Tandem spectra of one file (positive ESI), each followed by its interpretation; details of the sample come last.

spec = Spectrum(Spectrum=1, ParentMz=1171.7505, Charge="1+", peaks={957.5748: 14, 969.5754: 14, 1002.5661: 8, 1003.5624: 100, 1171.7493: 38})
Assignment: Not annotated. Elutes at 13.8 min.

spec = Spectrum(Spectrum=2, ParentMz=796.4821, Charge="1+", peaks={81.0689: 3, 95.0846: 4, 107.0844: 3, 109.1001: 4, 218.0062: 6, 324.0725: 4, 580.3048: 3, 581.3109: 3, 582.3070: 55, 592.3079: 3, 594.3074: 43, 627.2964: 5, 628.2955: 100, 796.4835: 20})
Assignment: Unassigned. Elutes at 13.8 min.

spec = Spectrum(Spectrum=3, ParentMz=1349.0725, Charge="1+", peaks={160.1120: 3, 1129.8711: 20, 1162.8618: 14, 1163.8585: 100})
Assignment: Unassigned. Elutes at 13.8 min.

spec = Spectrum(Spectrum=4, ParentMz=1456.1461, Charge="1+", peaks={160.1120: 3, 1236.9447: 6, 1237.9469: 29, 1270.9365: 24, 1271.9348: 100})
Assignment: Unknown. Elutes at 13.8 min.

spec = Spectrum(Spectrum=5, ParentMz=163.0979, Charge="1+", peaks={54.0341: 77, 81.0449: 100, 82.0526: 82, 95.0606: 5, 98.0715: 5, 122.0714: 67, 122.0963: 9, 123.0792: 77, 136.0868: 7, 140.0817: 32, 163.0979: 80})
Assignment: The ion is C8H11N4+. Elutes at 13.8 min.
Fragment ions: 163.0979: C8H11N4+ (precursor); 136.0868: C7H10N3+ (loss of HCN); 122.0714: C6H8N3+ (loss of C2H3N); 98.0715: C4H8N3+ (loss of C4H3N); 95.0606: C5H7N2+ (loss of C3H4N2); 81.0449: C4H5N2+ (loss of C4H6N2); 54.0341: C3H4N+

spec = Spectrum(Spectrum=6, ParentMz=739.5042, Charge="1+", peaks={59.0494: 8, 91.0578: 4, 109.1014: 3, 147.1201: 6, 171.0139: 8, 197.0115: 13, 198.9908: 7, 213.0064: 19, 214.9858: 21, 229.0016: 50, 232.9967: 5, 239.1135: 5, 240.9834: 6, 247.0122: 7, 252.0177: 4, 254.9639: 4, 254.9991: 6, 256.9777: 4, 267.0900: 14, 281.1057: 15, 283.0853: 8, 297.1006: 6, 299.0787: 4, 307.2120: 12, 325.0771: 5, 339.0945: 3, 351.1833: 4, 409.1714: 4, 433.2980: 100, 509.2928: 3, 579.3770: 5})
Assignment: No confident match or formula. Elutes at 13.8 min.

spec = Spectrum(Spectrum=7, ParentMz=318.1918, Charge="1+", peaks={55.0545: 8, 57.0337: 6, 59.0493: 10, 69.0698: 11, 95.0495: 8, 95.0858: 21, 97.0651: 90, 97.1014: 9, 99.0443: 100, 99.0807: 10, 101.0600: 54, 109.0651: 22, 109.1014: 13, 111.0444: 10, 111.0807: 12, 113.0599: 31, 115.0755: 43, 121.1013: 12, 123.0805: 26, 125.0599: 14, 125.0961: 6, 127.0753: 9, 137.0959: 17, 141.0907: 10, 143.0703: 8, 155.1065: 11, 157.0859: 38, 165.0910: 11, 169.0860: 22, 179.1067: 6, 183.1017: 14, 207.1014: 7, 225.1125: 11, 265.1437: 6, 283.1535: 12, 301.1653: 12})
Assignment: The ion is C15H28NO6+. Elutes at 13.8 min.
Fragment ions: 301.1653: C15H25O6+ (loss of NH3); 283.1535: C15H23O5+ (loss of H2O + NH3); 265.1437: C15H21O4+ (loss of 2 H2O + NH3); 225.1125: C12H17O4+ (loss of C3H11NO2); 207.1014: C12H15O3+; 183.1017: C10H15O3+; 169.0860: C9H13O3+; 165.0910: C10H13O2+; 157.0859: C8H13O3+; 155.1065: C9H15O2+; 143.0703: C7H11O3+; 141.0907: C8H13O2+; 137.0959: C9H13O+; 127.0753: C7H11O2+; 125.0961: C8H13O+; 125.0599: C7H9O2+; 115.0755: C6H11O2+; 113.0599: C6H9O2+; 111.0807: C7H11O+; 111.0444: C6H7O2+; 109.1014: C8H13+; 109.0651: C7H9O+; 101.0600: C5H9O2+; 99.0807: C6H11O+; 99.0443: C5H7O2+; 97.1014: C7H13+; 97.0651: C6H9O+; 95.0858: C7H11+; 95.0495: C6H7O+; 69.0698: C5H9+; 59.0493: C3H7O+; 57.0337: C3H5O+; 55.0545: C4H7+

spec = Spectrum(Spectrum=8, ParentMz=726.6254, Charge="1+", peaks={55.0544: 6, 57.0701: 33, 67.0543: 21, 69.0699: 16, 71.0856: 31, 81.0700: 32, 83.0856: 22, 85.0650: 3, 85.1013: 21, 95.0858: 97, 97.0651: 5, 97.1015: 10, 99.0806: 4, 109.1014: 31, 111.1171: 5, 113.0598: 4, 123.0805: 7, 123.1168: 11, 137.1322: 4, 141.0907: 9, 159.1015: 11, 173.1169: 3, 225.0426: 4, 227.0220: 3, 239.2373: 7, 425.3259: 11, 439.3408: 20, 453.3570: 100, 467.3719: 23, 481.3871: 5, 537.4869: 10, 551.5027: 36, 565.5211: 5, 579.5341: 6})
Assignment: Best ion formula, uncertain: C43H84NO7+. Elutes at 13.8 min.
Fragment ions: 579.5341: C37H71O4+; 565.5211: C36H69O4+; 551.5027: C35H67O4+; 537.4869: C34H65O4+; 481.3871: C29H53O5+; 467.3719: C28H51O5+; 453.3570: C27H49O5+; 439.3408: C26H47O5+; 425.3259: C25H45O5+; 239.2373: C16H31O+; 159.1015: C8H15O3+; 141.0907: C8H13O2+; 137.1322: C10H17+; 123.1168: C9H15+; 113.0598: C6H9O2+; 111.1171: C8H15+; 109.1014: C8H13+; 97.1015: C7H13+; 97.0651: C6H9O+; 95.0858: C7H11+; 85.1013: C6H13+; 83.0856: C6H11+; 81.0700: C6H9+; 71.0856: C5H11+; 69.0699: C5H9+; 67.0543: C5H7+; 57.0701: C4H9+; 55.0544: C4H7+

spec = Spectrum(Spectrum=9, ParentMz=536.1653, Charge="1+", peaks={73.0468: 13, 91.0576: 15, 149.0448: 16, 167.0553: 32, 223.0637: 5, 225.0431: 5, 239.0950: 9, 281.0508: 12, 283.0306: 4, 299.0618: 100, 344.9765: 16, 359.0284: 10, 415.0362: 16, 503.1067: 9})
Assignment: No annotation. Elutes at 13.8 min.

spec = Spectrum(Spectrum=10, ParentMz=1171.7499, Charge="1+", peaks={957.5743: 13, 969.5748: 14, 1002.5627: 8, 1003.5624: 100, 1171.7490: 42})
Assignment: Unknown. Elutes at 13.9 min.

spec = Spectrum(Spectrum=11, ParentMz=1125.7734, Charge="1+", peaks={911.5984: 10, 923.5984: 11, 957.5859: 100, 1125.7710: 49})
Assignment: Unassigned. Elutes at 13.9 min.

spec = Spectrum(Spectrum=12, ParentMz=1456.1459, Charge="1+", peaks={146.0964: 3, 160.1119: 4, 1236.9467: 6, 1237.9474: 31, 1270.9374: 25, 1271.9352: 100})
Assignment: Unknown. Elutes at 13.9 min.

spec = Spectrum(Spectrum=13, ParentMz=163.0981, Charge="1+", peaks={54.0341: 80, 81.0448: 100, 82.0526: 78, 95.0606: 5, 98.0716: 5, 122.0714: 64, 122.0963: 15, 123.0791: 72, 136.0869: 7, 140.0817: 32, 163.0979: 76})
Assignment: The ion is C8H11N4+. Elutes at 13.9 min.
Fragment ions: 163.0979: C8H11N4+ (precursor); 136.0869: C7H10N3+ (loss of HCN); 122.0714: C6H8N3+ (loss of C2H3N); 98.0716: C4H8N3+ (loss of C4H3N); 95.0606: C5H7N2+ (loss of C3H4N2); 81.0448: C4H5N2+ (loss of C4H6N2); 54.0341: C3H4N+

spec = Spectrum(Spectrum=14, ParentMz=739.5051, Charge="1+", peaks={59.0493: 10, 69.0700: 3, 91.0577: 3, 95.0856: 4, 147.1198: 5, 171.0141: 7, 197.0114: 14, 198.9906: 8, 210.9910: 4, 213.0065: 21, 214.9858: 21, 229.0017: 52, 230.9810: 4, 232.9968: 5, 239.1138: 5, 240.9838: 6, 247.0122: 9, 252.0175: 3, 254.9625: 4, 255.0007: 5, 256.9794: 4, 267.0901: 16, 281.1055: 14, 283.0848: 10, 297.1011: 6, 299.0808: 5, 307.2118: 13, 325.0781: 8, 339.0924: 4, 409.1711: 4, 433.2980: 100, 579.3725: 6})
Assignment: Unassigned. Elutes at 13.9 min.

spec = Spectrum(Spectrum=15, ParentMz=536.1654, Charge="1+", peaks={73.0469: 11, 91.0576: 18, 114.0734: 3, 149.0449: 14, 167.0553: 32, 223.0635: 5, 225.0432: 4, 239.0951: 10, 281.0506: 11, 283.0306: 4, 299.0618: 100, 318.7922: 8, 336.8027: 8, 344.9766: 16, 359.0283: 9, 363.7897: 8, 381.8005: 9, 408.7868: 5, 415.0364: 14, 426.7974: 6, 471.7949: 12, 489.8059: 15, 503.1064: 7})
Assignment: No annotation. Elutes at 13.9 min.

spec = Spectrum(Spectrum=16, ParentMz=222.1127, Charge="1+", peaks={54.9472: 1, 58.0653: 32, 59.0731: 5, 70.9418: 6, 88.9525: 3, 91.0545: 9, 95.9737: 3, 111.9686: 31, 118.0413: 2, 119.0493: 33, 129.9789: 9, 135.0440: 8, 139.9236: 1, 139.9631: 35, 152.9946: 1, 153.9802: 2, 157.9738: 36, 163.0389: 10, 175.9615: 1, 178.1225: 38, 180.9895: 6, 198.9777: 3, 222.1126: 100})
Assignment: The ion is C12H16NO3+. Elutes at 14.1 min.
Fragment ions: 222.1126: C12H16NO3+ (precursor); 178.1225: C11H16NO+ (loss of CO2); 163.0389: C9H7O3+ (loss of C3H9N); 135.0440: C8H7O2+ (loss of C4H9NO); 119.0493: C8H7O+; 91.0545: C7H7+; 58.0653: C3H8N+

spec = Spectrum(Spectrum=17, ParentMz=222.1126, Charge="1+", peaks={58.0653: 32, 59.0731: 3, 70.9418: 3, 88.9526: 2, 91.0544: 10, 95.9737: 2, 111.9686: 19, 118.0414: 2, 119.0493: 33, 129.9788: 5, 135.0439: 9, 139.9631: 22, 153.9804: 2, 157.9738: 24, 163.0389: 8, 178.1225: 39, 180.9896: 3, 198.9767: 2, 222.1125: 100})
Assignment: The ion is C12H16NO3+. Elutes at 14.3 min.
Fragment ions: 222.1125: C12H16NO3+ (precursor); 178.1225: C11H16NO+ (loss of CO2); 163.0389: C9H7O3+ (loss of C3H9N); 135.0439: C8H7O2+ (loss of C4H9NO); 119.0493: C8H7O+; 91.0544: C7H7+; 58.0653: C3H8N+

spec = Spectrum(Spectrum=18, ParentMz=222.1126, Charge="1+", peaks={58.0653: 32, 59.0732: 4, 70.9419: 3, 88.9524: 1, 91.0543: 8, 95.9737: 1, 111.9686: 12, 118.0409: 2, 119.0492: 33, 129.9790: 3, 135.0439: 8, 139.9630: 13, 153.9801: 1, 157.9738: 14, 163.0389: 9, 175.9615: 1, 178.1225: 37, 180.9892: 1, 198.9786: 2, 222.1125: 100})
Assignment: The ion is C12H16NO3+. Elutes at 14.4 min.
Fragment ions: 222.1125: C12H16NO3+ (precursor); 178.1225: C11H16NO+ (loss of CO2); 163.0389: C9H7O3+ (loss of C3H9N); 135.0439: C8H7O2+ (loss of C4H9NO); 119.0492: C8H7O+; 91.0543: C7H7+; 58.0653: C3H8N+

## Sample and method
Source given for the study: environmental samples
Instrument: Q Exactive
Study design: An inter-laboratory comparison of LC-MS/MS analysis of a surface dissolved organic matter (DOM) sample from a pier seawater collection, extracted by solid phase extraction. The runs compare different sample amounts or elution preparations of the same DOM extract.
Method: positive mode, MS2 DDA, Q Exactive
Material: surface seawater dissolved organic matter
Extract: solid phase extraction (PPL)
Setting: pier surface seawater
Data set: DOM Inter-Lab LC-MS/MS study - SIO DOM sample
